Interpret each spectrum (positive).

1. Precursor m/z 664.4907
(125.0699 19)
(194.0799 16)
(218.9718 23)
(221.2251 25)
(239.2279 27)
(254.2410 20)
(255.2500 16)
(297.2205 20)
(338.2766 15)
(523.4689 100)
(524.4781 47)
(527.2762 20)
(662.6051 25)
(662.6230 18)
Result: [M+H]+ of PE 30:0, C35H70NO8P (rule-based lipid annotation). Sum composition; the individual chains are not resolved. tR 9.6 min.
Peaks:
- m/z 194.0799 C10H12NO3+
- m/z 221.2251 C16H29+
- m/z 297.2205 C21H29O+
- m/z 523.4689 C33H63O4+

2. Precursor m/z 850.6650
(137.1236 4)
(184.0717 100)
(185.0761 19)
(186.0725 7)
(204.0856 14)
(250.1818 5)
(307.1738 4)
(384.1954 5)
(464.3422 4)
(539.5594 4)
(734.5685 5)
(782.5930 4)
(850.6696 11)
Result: Level 3: PC O-42:5 | C50H92NO7P | [M+H]+. tR 8.5 min.

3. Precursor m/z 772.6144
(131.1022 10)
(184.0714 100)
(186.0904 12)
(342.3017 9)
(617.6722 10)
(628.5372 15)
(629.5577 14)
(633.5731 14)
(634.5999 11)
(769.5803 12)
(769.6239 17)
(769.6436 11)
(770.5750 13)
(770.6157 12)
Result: Level 3: PC O-36:2 | C44H86NO7P | [M+H]+. Sum composition; the individual chains are not resolved. tR 11.0 min.
Peaks:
- m/z 186.0904 C12H12NO+
- m/z 628.5372 C37H75NO4P+
- m/z 629.5577 C38H78O4P+

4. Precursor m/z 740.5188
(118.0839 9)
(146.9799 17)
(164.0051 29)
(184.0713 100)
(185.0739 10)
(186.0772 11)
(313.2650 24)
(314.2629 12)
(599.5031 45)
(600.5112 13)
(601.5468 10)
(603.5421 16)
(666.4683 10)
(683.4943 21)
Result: Composition C41H75NO8P+; not identified further. Likely class: Glycerophospholipids. tR 9.3 min.
Peaks:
- m/z 599.5031 C39H67O4+
- m/z 600.5112 C35H71NO4P+
- m/z 683.4943 C39H72O7P+

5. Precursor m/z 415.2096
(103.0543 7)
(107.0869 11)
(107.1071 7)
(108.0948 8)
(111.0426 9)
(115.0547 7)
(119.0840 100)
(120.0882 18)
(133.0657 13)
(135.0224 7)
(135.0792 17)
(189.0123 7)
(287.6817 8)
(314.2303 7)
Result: Composition C24H31O6+; not identified further. tR 5.7 min.
Peaks:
- m/z 103.0543 C8H7+
- m/z 111.0426 C6H7O2+
- m/z 115.0547 C9H7+
- m/z 119.0840 C9H11+
- m/z 135.0792 C9H11O+

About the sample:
Organism: Homo sapiens
Acquired on: maXis
Study design: Sputum from cystic fibrosis patients was cultured at different pH values (5 to 8.5) to see how pH changes the sputum metabolome. Each patient sample is compared across the pH series, with uncultured sputum and a control series (Con) also included.
Run details: dose: pH 7; treatment: culture in medium at set pH; clinical group: cystic fibrosis; material: cystic fibrosis sputum
Study: WinCF pH Experiment Dec 2015
Repository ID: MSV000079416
